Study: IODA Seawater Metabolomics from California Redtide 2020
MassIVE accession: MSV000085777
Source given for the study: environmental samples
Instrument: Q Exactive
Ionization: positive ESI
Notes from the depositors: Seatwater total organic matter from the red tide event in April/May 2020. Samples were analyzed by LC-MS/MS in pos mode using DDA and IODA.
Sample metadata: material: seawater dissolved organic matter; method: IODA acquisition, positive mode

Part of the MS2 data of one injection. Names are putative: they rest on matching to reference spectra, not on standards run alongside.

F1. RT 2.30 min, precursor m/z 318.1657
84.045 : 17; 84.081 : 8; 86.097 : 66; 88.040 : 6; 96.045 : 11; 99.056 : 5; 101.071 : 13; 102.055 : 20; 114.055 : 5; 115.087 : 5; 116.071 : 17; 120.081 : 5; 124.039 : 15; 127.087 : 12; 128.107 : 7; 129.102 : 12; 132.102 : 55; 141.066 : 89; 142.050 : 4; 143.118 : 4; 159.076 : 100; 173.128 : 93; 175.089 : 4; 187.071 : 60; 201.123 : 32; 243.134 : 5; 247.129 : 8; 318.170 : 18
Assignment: Ion C13H24N3O6+, likely [M+H]+ of C13H23N3O6; structure open.
Assigned peaks: 84.045: C4H6NO+; 84.081: C5H10N+; 86.097: C5H12N+; 88.040: C3H6NO2+; 96.045: C5H6NO+; 99.056: C4H7N2O+; 101.071: C4H9N2O+; 102.055: C4H8NO2+; 114.055: C5H8NO2+; 115.087: C5H11N2O+; 116.071: C5H10NO2+; 120.081: C8H10N+; 124.039: C6H6NO2+; 127.087: C6H11N2O+; 128.107: C7H14NO+; 129.102: C6H13N2O+; 132.102: C6H14NO2+; 141.066: C6H9N2O2+; 142.050: C6H8NO3+; 143.118: C7H15N2O+; 159.076: C6H11N2O3+; 173.128: C8H17N2O2+; 187.071: C7H11N2O4+; 201.123: C9H17N2O3+; 243.134: C11H19N2O4+ loss of C2H5NO2; 247.129: C10H19N2O5+ loss of C3H5NO; 318.170: C13H24N3O6+ (precursor)

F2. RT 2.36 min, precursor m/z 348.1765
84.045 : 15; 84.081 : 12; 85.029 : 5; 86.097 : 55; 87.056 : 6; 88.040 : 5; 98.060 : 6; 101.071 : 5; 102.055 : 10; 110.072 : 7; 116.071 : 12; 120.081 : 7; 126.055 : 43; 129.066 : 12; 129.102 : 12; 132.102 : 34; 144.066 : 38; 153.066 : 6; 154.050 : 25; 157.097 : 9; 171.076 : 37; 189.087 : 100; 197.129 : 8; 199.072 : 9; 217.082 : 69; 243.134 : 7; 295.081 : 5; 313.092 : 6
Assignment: Ion C14H26N3O7+, likely [M+H]+ of C14H25N3O7; structure open.
Assigned peaks: 84.045: C4H6NO+; 84.081: C5H10N+; 85.029: C4H5O2+; 86.097: C5H12N+; 87.056: C3H7N2O+; 88.040: C3H6NO2+; 98.060: C5H8NO+; 101.071: C4H9N2O+; 102.055: C4H8NO2+; 110.072: C5H8N3+; 116.071: C5H10NO2+; 120.081: C8H10N+; 126.055: C6H8NO2+; 129.066: C5H9N2O2+; 129.102: C6H13N2O+; 132.102: C6H14NO2+; 144.066: C6H10NO3+; 153.066: C7H9N2O2+; 154.050: C7H8NO3+; 157.097: C7H13N2O2+; 171.076: C7H11N2O3+; 189.087: C7H13N2O4+; 197.129: C10H17N2O2+; 199.072: C8H11N2O4+; 217.082: C8H13N2O5+; 243.134: C11H19N2O4+

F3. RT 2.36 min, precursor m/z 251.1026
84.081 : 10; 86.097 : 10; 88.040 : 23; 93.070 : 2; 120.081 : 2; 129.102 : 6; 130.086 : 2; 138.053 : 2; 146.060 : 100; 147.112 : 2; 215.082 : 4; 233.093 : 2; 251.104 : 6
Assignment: Tentative composition C12H15N2O4+.
Assigned peaks: 84.081: C5H10N+; 88.040: C3H6NO2+; 146.060: C9H8NO+; 215.082: C12H11N2O2+ loss of 2 H2O; 251.104: C12H15N2O4+ (precursor)

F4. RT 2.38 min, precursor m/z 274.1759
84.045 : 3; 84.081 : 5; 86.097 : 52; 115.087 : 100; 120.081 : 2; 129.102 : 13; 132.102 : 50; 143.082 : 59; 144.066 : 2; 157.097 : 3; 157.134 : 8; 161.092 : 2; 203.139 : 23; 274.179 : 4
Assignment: Ion C12H24N3O4+, likely [M+H]+ of C12H23N3O4; structure open.
Assigned peaks: 84.081: C5H10N+; 86.097: C5H12N+; 115.087: C5H11N2O+; 129.102: C6H13N2O+; 132.102: C6H14NO2+; 143.082: C6H11N2O2+; 157.134: C8H17N2O+; 203.139: C9H19N2O3+ loss of C3H5NO; 274.179: C12H24N3O4+ (precursor)
Chance of each structure for C12H23N3O4 [M+H]+: Ala-Ala-Leu, CC(C)CC(NC(=O)C(C)NC(=O)C(C)N)C(=O)O (0.19); Ala-Ala-Ile, CCC(C)C(NC(=O)C(C)NC(=O)C(C)N)C(=O)O (0.14); something else (0.67)

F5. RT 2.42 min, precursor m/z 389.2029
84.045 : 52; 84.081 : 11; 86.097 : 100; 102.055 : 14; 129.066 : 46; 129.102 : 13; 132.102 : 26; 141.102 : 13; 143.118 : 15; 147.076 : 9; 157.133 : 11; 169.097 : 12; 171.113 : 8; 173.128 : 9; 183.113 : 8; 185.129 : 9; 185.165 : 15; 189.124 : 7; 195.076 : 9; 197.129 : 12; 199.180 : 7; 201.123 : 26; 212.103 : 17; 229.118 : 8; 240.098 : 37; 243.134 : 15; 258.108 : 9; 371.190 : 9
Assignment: Ion C16H29N4O7+, likely [M+H]+ of C16H28N4O7; structure open.
Assigned peaks: 84.045: C4H6NO+; 84.081: C5H10N+; 86.097: C5H12N+; 102.055: C4H8NO2+; 129.066: C5H9N2O2+; 129.102: C6H13N2O+; 132.102: C6H14NO2+; 141.102: C7H13N2O+; 143.118: C7H15N2O+; 147.076: C5H11N2O3+; 157.133: C8H17N2O+; 169.097: C8H13N2O2+; 171.113: C8H15N2O2+; 173.128: C8H17N2O2+; 183.113: C9H15N2O2+; 185.129: C9H17N2O2+; 185.165: C10H21N2O+; 189.124: C8H17N2O3+; 195.076: C9H11N2O3+; 197.129: C10H17N2O2+; 199.180: C11H23N2O+; 201.123: C9H17N2O3+; 212.103: C9H14N3O3+; 229.118: C10H17N2O4+; 240.098: C10H14N3O4+; 243.134: C11H19N2O4+; 258.108: C10H16N3O5+
Chance of each structure for C16H28N4O7 [M+H]+: Gln-Glu-Ile, CCC(C)C(NC(=O)C(CCC(=O)O)NC(=O)C(N)CCC(N)=O)C(=O)O (0.06); Glu-Gln-Ile, CCC(C)C(NC(=O)C(CCC(N)=O)NC(=O)C(N)CCC(=O)O)C(=O)O (0.04); something else (0.90)

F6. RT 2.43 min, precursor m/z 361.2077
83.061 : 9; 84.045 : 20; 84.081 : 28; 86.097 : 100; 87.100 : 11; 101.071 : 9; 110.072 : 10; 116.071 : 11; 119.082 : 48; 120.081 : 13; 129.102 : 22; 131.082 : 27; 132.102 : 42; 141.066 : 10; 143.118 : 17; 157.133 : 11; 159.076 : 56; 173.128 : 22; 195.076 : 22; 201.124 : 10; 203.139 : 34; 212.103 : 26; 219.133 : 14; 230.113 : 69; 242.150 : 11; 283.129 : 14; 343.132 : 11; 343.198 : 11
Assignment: Ion C15H29N4O6+, likely [M+H]+ of C15H28N4O6; structure open.
Assigned peaks: 83.061: C4H7N2+; 84.045: C4H6NO+; 84.081: C5H10N+; 86.097: C5H12N+; 101.071: C4H9N2O+; 110.072: C5H8N3+; 116.071: C5H10NO2+; 119.082: C4H11N2O2+; 120.081: C8H10N+; 129.102: C6H13N2O+; 131.082: C5H11N2O2+; 132.102: C6H14NO2+; 141.066: C6H9N2O2+; 143.118: C7H15N2O+; 157.133: C8H17N2O+; 159.076: C6H11N2O3+; 173.128: C8H17N2O2+; 195.076: C9H11N2O3+; 201.124: C9H17N2O3+; 203.139: C9H19N2O3+; 212.103: C9H14N3O3+; 219.133: C9H19N2O4+; 230.113: C9H16N3O4+; 242.150: C11H20N3O3+; 283.129: C13H19N2O5+ loss of C2H10N2O; 343.198: C15H27N4O5+ loss of H2O

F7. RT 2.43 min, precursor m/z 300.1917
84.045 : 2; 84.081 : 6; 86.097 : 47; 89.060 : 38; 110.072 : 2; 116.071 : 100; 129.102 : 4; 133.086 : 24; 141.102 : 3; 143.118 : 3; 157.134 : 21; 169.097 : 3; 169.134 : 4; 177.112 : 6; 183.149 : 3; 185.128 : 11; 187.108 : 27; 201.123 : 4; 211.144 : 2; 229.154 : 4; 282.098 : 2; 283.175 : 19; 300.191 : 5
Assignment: Ion C14H26N3O4+, likely [M+H]+ of C14H25N3O4; structure open.
Assigned peaks: 84.081: C5H10N+; 86.097: C5H12N+; 116.071: C5H10NO2+; 129.102: C6H13N2O+; 157.134: C8H17N2O+; 185.128: C9H17N2O2+; 187.108: C8H15N2O3+; 201.123: C9H17N2O3+ loss of C5H9NO; 229.154: C11H21N2O3+ loss of C3H5NO; 300.191: C14H26N3O4+ (precursor)

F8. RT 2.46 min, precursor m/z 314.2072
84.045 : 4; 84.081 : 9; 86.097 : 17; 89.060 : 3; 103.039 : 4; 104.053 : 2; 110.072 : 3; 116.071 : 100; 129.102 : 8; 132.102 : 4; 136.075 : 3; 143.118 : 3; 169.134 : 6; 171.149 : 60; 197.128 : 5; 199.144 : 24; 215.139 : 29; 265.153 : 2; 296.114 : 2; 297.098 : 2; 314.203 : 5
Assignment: Ion C15H28N3O4+, likely [M+H]+ of C15H27N3O4; structure open.
Assigned peaks: 84.045: C4H6NO+; 84.081: C5H10N+; 86.097: C5H12N+; 116.071: C5H10NO2+; 129.102: C6H13N2O+; 169.134: C9H17N2O+; 171.149: C9H19N2O+; 197.128: C10H17N2O2+; 199.144: C10H19N2O2+; 215.139: C10H19N2O3+ loss of C5H9NO
Chance of each structure for C15H27N3O4 [M+H]+: Val-Val-Pro, CC(C)C(N)C(=O)NC(C(=O)N1CCCC1C(=O)O)C(C)C (0.30); Val-Pro-Val, CC(C)C(N)C(=O)N1CCCC1C(=O)NC(C(=O)O)C(C)C (0.04); something else (0.66)

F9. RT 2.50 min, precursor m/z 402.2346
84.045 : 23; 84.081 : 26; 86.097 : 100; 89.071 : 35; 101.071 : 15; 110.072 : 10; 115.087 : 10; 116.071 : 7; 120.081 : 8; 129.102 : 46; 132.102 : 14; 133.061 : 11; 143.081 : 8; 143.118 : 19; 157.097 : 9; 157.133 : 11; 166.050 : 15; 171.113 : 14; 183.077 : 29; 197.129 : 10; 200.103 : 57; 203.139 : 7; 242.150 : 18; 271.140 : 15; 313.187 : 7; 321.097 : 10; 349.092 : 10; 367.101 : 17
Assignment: Ion C17H32N5O6+, likely [M+H]+ of C17H31N5O6; structure open.
Assigned peaks: 84.045: C4H6NO+; 84.081: C5H10N+; 86.097: C5H12N+; 89.071: C3H9N2O+; 101.071: C4H9N2O+; 110.072: C5H8N3+; 115.087: C5H11N2O+; 116.071: C5H10NO2+; 120.081: C8H10N+; 129.102: C6H13N2O+; 132.102: C6H14NO2+; 133.061: C4H9N2O3+; 143.081: C6H11N2O2+; 143.118: C7H15N2O+; 157.097: C7H13N2O2+; 157.133: C8H17N2O+; 166.050: C8H8NO3+; 171.113: C8H15N2O2+; 183.077: C8H11N2O3+; 197.129: C10H17N2O2+; 200.103: C8H14N3O3+; 203.139: C9H19N2O3+; 242.150: C11H20N3O3+; 271.140: C11H19N4O4+; 313.187: C14H25N4O4+ loss of C3H7NO2

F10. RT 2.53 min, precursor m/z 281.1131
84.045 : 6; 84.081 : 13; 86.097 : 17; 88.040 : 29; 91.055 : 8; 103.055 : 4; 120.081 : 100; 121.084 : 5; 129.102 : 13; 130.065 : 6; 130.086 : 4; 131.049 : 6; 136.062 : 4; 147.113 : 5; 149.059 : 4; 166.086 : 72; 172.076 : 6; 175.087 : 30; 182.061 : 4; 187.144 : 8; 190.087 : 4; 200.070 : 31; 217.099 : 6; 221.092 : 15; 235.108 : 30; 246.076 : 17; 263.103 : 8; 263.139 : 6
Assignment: Putatively Asp-Phe (C13H16N2O5, [M+H]+): NC(CC(=O)O)C(O)=NC(Cc1ccccc1)C(=O)O. Class: Carboxylic acids and derivatives.
Assigned peaks: 88.040: C3H6NO2+; 91.055: C7H7+ benzyl/tropylium; 103.055: C8H7+; 120.081: C8H10N+ phenylalanine immonium; 130.065: C9H8N+; 131.049: C9H7O+; 149.059: C9H9O2+ (piece *C(Cc1ccccc1)C(=O)O); 166.086: C9H12NO2+; 172.076: C11H10NO+; 175.087: C10H11N2O+; 182.061: C12H8NO+ loss of CH9NO4; 190.087: C11H12NO2+ loss of C2H5NO3; 200.070: C12H10NO2+ loss of CH7NO3; 221.092: C11H13N2O3+ (piece *C(N)C(O)=NC(Cc1ccccc1)C(=O)O); 235.108: C12H15N2O3+ loss of CH2O2; 246.076: C13H12NO4+ loss of H2O + NH3; 263.103: C13H15N2O4+ loss of H2O

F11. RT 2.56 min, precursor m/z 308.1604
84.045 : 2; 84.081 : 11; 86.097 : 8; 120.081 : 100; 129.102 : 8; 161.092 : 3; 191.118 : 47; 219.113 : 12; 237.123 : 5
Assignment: Ion C15H22N3O4+, likely [M+H]+ of C15H21N3O4; structure open. Likely class: Polypeptides.
Assigned peaks: 84.081: C5H10N+; 86.097: C5H12N+; 120.081: C8H10N+; 129.102: C6H13N2O+; 191.118: C11H15N2O+; 219.113: C12H15N2O2+ loss of C3H7NO2; 237.123: C12H17N2O3+ loss of C3H5NO
Chance of each structure for C15H21N3O4 [M+H]+: Phe-Ala-Ala, CC(NC(=O)C(C)NC(=O)C(N)Cc1ccccc1)C(=O)O (0.45); H-Ala-Phe-Ala-OH, CC(N)C(=O)NC(Cc1ccccc1)C(=O)NC(C)C(=O)O (0.04); something else (0.51)

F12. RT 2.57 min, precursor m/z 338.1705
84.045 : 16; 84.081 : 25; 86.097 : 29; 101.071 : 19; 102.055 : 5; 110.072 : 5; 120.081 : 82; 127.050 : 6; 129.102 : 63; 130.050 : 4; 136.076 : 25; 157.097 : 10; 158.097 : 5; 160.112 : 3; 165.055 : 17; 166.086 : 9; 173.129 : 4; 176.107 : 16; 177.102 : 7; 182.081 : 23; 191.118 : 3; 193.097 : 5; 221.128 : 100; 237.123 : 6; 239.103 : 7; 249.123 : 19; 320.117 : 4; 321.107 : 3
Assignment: Ion C16H24N3O5+, likely [M+H]+ of C16H23N3O5; structure open.
Assigned peaks: 84.045: C4H6NO+; 84.081: C5H10N+; 86.097: C5H12N+; 101.071: C4H9N2O+; 102.055: C4H8NO2+; 110.072: C5H8N3+; 120.081: C8H10N+; 127.050: C5H7N2O2+; 129.102: C6H13N2O+; 130.050: C5H8NO3+; 136.076: C8H10NO+; 157.097: C7H13N2O2+; 158.097: C11H12N+; 165.055: C9H9O3+; 166.086: C9H12NO2+; 176.107: C11H14NO+; 177.102: C10H13N2O+; 182.081: C9H12NO3+; 193.097: C10H13N2O2+; 221.128: C12H17N2O2+; 237.123: C12H17N2O3+; 239.103: C11H15N2O4+ loss of C5H9NO; 249.123: C13H17N2O3+ loss of C3H7NO2
